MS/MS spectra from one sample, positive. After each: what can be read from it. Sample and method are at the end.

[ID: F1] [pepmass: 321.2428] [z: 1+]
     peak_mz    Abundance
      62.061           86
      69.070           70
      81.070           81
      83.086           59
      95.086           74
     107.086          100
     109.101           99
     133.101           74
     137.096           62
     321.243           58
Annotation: Ion formula C20H33O3+; adduct and structure open. RT = 4.0 min.
Peak assignments: m/z 321.243 C20H33O3+ precursor | m/z 137.096 C9H13O+ | m/z 133.101 C10H13+ | m/z 109.101 C8H13+ | m/z 107.086 C8H11+ | m/z 95.086 C7H11+ | m/z 83.086 C6H11+ | m/z 81.070 C6H9+ | m/z 69.070 C5H9+

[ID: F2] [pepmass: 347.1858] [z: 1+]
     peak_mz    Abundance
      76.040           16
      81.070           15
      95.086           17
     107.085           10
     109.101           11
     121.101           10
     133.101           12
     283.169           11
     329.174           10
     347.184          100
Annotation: Ion formula C20H27O5+; adduct and structure open. RT = 4.0 min.
Peak assignments: m/z 347.184 C20H27O5+ precursor | m/z 329.174 C20H25O4+ (loss of H2O) | m/z 283.169 C19H23O2+ (loss of CH2O2 + H2O) | m/z 133.101 C10H13+ | m/z 121.101 C9H13+ | m/z 109.101 C8H13+ | m/z 107.085 C8H11+ | m/z 95.086 C7H11+ | m/z 81.070 C6H9+

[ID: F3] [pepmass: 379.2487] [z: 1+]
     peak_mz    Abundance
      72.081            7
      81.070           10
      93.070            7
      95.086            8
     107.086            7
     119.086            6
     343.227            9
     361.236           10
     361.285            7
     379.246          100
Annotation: Ion formula C22H35O5+; adduct and structure open. RT = 4.0 min.
Peak assignments: m/z 379.246 C22H35O5+ precursor | m/z 361.236 C22H33O4+ (loss of H2O) | m/z 343.227 C22H31O3+ (loss of 2 H2O) | m/z 119.086 C9H11+ | m/z 107.086 C8H11+ | m/z 95.086 C7H11+ | m/z 93.070 C7H9+ | m/z 81.070 C6H9+

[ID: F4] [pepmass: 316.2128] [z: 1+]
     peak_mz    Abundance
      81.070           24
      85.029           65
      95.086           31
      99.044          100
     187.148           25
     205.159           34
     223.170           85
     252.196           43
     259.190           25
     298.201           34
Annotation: Likely formula C16H29NO5 ([M+H]+, ion C16H30NO5+). RT = 4.0 min.
Possible structures for C16H29NO5 [M+H]+ (probability): 14-(carboxymethylamino)-14-oxotetradecanoic acid, O=C(O)CCCCCCCCCCCCC(=O)NCC(=O)O (in silico) (0.18) | not listed (0.82)
Peak assignments: m/z 298.201 C16H28NO4+ (loss of H2O) | m/z 259.190 C14H27O4+ (loss of C2H3NO) | m/z 252.196 C15H26NO2+ (loss of CH2O2 + H2O) | m/z 223.170 C14H23O2+ (loss of C2H7NO3) | m/z 205.159 C14H21O+ | m/z 187.148 C14H19+ | m/z 99.044 C5H7O2+ | m/z 95.086 C7H11+ | m/z 85.029 C4H5O2+ | m/z 81.070 C6H9+

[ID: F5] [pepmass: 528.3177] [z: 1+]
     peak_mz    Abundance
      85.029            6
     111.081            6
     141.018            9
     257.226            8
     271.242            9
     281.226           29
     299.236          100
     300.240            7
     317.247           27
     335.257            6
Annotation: Likely formula C27H42O9 ([M+NH4]+, ion C27H46NO9+). Likely class: Steroids and steroid derivatives. RT = 4.1 min.
Peak assignments: m/z 335.257 C21H35O3+ | m/z 317.247 C21H33O2+ | m/z 299.236 C21H31O+ | m/z 281.226 C21H29+ | m/z 271.242 C20H31+ | m/z 257.226 C19H29+ | m/z 141.018 C6H5O4+ | m/z 111.081 C7H11O+ | m/z 85.029 C4H5O2+

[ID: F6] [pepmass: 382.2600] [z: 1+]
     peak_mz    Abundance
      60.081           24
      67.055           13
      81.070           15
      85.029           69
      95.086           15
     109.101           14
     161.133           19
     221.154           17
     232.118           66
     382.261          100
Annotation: [M+H]+ of CAR 14:3;O, C21H35NO5 (rule-based lipid annotation). RT = 4.1 min.
Peak assignments: m/z 382.261 C21H36NO5+ precursor | m/z 232.118 C10H18NO5+ | m/z 221.154 C14H21O2+ | m/z 161.133 C12H17+ | m/z 109.101 C8H13+ | m/z 95.086 C7H11+ | m/z 85.029 C4H5O2+ | m/z 81.070 C6H9+ | m/z 67.055 C5H7+ | m/z 60.081 C3H10N+

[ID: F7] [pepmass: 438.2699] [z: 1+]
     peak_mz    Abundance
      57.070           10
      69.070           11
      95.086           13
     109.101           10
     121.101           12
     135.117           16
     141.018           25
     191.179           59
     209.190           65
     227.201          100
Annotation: Likely formula C20H36O9 ([M+NH4]+, ion C20H40NO9+). RT = 4.1 min.
Peak assignments: m/z 227.201 C14H27O2+ | m/z 209.190 C14H25O+ | m/z 191.179 C14H23+ | m/z 141.018 C6H5O4+ | m/z 135.117 C10H15+ | m/z 121.101 C9H13+ | m/z 109.101 C8H13+ | m/z 95.086 C7H11+ | m/z 69.070 C5H9+ | m/z 57.070 C4H9+

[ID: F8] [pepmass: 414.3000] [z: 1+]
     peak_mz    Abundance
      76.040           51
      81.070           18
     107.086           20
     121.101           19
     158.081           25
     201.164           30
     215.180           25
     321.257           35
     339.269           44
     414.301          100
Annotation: Ion formula C26H40NO3+; adduct and structure open. RT = 4.1 min.
Peak assignments: m/z 414.301 C26H40NO3+ precursor | m/z 339.269 C24H35O+ (loss of C2H5NO2) | m/z 321.257 C24H33+ (loss of C2H7NO3) | m/z 215.180 C16H23+ | m/z 201.164 C15H21+ | m/z 158.081 C7H12NO3+ | m/z 121.101 C9H13+ | m/z 107.086 C8H11+ | m/z 81.070 C6H9+ | m/z 76.040 C2H6NO2+

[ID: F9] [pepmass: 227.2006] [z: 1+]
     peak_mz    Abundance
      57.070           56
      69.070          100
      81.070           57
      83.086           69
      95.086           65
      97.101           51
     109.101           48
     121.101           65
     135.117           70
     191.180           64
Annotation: Ion formula C14H27O2+; adduct and structure open. Possibly formed in the source. RT = 4.1 min.
Peak assignments: m/z 191.180 C14H23+ (loss of 2 H2O) | m/z 121.101 C9H13+ | m/z 109.101 C8H13+ | m/z 97.101 C7H13+ | m/z 95.086 C7H11+ | m/z 83.086 C6H11+ | m/z 81.070 C6H9+ | m/z 69.070 C5H9+ | m/z 57.070 C4H9+

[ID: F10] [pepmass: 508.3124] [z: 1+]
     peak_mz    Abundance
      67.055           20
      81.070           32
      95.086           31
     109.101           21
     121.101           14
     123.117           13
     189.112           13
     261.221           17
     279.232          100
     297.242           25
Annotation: Likely formula C24H42O10 ([M+NH4]+, ion C24H46NO10+). RT = 4.1 min.
Possible structures for C24H42O10 [M+NH4]+ (probability): 12-Hydroxy-13-O-glucuronoside-octadec-9Z-enoate, CCCCCC(O)C(CC=CCCCCCCCC(=O)O)OC1OC(C(=O)O)C(O)C(O)C1O (0.11) | 12-O-Glucuronoside-13-hydroxyoctadec-9Z-enoate, CCCCCC(OC1OC(C(=O)O)C(O)C(O)C1O)C(O)CC=CCCCCCCCC(=O)O (0.11) | 9-Hydroxy-10-O-glucuronoside-12Z-octadecenoate, CCCCCC=CCC(OC1OC(C(=O)O)C(O)C(O)C1O)C(O)CCCCCCCC(=O)O (0.06) | 10-Hydroxy-octadec-12Z-enoate-9-glucuronide, CCCCCC=CCC(O)C(CCCCCCCC(=O)O)OC1OC(C(=O)O)C(O)C(O)C1O (0.04) | not listed (0.68)
Peak assignments: m/z 297.242 C18H33O3+ | m/z 279.232 C18H31O2+ | m/z 261.221 C18H29O+ | m/z 189.112 C9H17O4+ | m/z 123.117 C9H15+ | m/z 121.101 C9H13+ | m/z 109.101 C8H13+ | m/z 95.086 C7H11+ | m/z 81.070 C6H9+ | m/z 67.055 C5H7+

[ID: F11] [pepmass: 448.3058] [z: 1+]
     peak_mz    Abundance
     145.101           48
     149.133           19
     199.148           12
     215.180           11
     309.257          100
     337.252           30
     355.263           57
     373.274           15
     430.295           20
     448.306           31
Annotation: Ion formula C26H42NO5+; adduct and structure open. RT = 4.2 min.
Peak assignments: m/z 448.306 C26H42NO5+ precursor | m/z 430.295 C26H40NO4+ (loss of H2O) | m/z 373.274 C24H37O3+ (loss of C2H5NO2) | m/z 355.263 C24H35O2+ (loss of C2H7NO3) | m/z 337.252 C24H33O+ | m/z 309.257 C23H33+ | m/z 215.180 C16H23+ | m/z 199.148 C15H19+ | m/z 149.133 C11H17+ | m/z 145.101 C11H13+

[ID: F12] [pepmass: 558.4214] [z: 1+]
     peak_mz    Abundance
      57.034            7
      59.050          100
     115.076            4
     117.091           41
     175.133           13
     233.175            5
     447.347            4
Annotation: Best structure, with high confidence: PPG (9), CC(O)COC(C)COC(C)COC(C)COC(C)COC(C)COC(C)COC(C)COC(C)CO (C27H56O10, [M+NH4]+). Likely class: Organooxygen compounds. RT = 4.2 min.
Possible structures for C27H56O10 [M+NH4]+ (probability): PPG (9), CC(O)COC(C)COC(C)COC(C)COC(C)COC(C)COC(C)COC(C)COC(C)CO (0.97) | not listed (0.03)
Peak assignments: m/z 233.175 C12H25O4+ | m/z 175.133 C9H19O3+ | m/z 117.091 C6H13O2+ | m/z 115.076 C6H11O2+ | m/z 59.050 C3H7O+ | m/z 57.034 C3H5O+

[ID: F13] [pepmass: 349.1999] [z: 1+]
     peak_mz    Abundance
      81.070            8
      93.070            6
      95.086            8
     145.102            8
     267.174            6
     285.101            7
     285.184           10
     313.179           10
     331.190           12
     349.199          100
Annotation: Ion formula C20H29O5+; adduct and structure open. RT = 4.2 min.
Peak assignments: m/z 349.199 C20H29O5+ precursor | m/z 331.190 C20H27O4+ (loss of H2O) | m/z 313.179 C20H25O3+ (loss of 2 H2O) | m/z 285.184 C19H25O2+ (loss of CH2O2 + H2O) | m/z 267.174 C19H23O+ (loss of CH6O4) | m/z 145.102 C11H13+ | m/z 95.086 C7H11+ | m/z 93.070 C7H9+ | m/z 81.070 C6H9+

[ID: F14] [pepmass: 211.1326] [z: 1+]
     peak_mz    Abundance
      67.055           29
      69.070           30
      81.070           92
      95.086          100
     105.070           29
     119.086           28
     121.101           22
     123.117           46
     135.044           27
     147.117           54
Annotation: Ion formula C12H19O3+; adduct and structure open. RT = 4.2 min.
Peak assignments: m/z 147.117 C11H15+ (loss of CH2O2 + H2O) | m/z 123.117 C9H15+ (loss of C3H4O3) | m/z 121.101 C9H13+ (loss of C3H6O3) | m/z 119.086 C9H11+ (loss of C3H8O3) | m/z 105.070 C8H9+ | m/z 95.086 C7H11+ | m/z 81.070 C6H9+ | m/z 69.070 C5H9+ | m/z 67.055 C5H7+

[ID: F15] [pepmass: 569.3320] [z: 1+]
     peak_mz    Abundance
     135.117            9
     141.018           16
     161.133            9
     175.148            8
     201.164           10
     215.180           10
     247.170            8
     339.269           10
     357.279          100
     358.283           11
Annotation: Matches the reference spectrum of 23-carboxy-7-hydroxy-24-norcholan-3-yl b-D-glucopyranosiduronic acid. Formula C30H48O10, ion [M+H]+, structure CC12CCC(OC3OC(C(=O)O)C(O)C(O)C3O)CC1CC(O)C1C2CCC2(C)C(C(C)CCC(=O)O)CCC12. The spectrum does not separate it from CC(CCC(=O)O)C1CCC2C3CCC4CC(OC5OC(C(=O)O)C(O)C(O)C5O)CCC4(C)C3CC(O)C12C. RT = 4.3 min.
Peak assignments: m/z 357.279 C24H37O2+ | m/z 339.269 C24H35O+ | m/z 247.170 C16H23O2+ | m/z 215.180 C16H23+ | m/z 201.164 C15H21+ | m/z 175.148 C13H19+ | m/z 161.133 C12H17+ | m/z 141.018 C6H5O4+ | m/z 135.117 C10H15+

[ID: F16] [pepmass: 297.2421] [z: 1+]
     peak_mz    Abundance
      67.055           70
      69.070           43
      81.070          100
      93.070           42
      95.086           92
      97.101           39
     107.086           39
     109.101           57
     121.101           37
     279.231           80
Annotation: Ion formula C18H33O3+; adduct and structure open. RT = 4.3 min.
Peak assignments: m/z 279.231 C18H31O2+ (loss of H2O) | m/z 121.101 C9H13+ | m/z 109.101 C8H13+ | m/z 107.086 C8H11+ | m/z 97.101 C7H13+ | m/z 95.086 C7H11+ | m/z 93.070 C7H9+ | m/z 81.070 C6H9+ | m/z 69.070 C5H9+ | m/z 67.055 C5H7+

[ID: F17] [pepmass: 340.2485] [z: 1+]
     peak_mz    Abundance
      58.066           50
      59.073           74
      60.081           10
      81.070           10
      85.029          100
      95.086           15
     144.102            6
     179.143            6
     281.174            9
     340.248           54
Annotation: [M+H]+ of CAR 12:2, C19H33NO4 (rule-based lipid annotation). RT = 4.3 min.
Peak assignments: m/z 340.248 C19H34NO4+ precursor | m/z 281.174 C16H25O4+ (loss of C3H9N) | m/z 179.143 C12H19O+ | m/z 144.102 C7H14NO2+ | m/z 95.086 C7H11+ | m/z 85.029 C4H5O2+ | m/z 81.070 C6H9+ | m/z 60.081 C3H10N+ | m/z 58.066 C3H8N+

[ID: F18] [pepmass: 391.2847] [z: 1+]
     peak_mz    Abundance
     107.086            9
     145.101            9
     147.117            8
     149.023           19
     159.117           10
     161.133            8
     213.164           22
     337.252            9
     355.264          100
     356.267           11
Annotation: C24H40O5, seen as [M+H-H2O]+. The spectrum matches cholic acid, CC(CCC(=O)O)C1CCC2C3C(O)CC4CC(O)CCC4(C)C3CC(O)C12C (MSI level 2). The isomer 1,3,12-Trihydroxycholan-24-oic acid (CC(CCC(=O)O)C1CCC2C3CCC4CC(O)CC(O)C4(C)C3CC(O)C12C) fits about as well. RT = 4.3 min.
Peak assignments: m/z 355.264 C24H35O2+ (loss of 2 H2O) | m/z 337.252 C24H33O+ (loss of 3 H2O) | m/z 213.164 C16H21+ | m/z 161.133 C12H17+ | m/z 159.117 C12H15+ | m/z 149.023 C8H5O3+ | m/z 147.117 C11H15+ | m/z 145.101 C11H13+ | m/z 107.086 C8H11+

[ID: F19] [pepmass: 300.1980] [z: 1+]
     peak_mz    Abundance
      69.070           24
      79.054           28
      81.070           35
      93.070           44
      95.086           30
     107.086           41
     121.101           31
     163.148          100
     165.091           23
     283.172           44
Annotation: Ion formula C16H30NO2S+; adduct and structure open. RT = 4.3 min.
Peak assignments: m/z 283.172 C16H27O2S+ (loss of NH3) | m/z 165.091 C10H13O2+ | m/z 163.148 C12H19+ | m/z 121.101 C9H13+ | m/z 107.086 C8H11+ | m/z 95.086 C7H11+ | m/z 93.070 C7H9+ | m/z 81.070 C6H9+ | m/z 79.054 C6H7+ | m/z 69.070 C5H9+

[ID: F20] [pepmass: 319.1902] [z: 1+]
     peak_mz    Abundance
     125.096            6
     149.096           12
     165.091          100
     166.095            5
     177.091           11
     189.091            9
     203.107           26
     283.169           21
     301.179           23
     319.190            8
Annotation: Ion formula C19H27O4+; adduct and structure open. RT = 4.3 min.
Peak assignments: m/z 319.190 C19H27O4+ precursor | m/z 301.179 C19H25O3+ (loss of H2O) | m/z 283.169 C19H23O2+ (loss of 2 H2O) | m/z 203.107 C13H15O2+ | m/z 189.091 C12H13O2+ | m/z 177.091 C11H13O2+ | m/z 165.091 C10H13O2+ | m/z 149.096 C10H13O+ | m/z 125.096 C8H13O+

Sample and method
Source: Homo sapiens
Acquired on: Q Exactive
Preparation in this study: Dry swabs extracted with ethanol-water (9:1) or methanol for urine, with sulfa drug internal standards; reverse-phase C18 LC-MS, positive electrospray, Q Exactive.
Sample metadata: clinical group: healthy; method: C18 positive ESI, Q Exactive; material: urine; extract: methanol
Title: Amerindians UrbanizationGradient
Keywords: feces, urine, skin, urban
Accession: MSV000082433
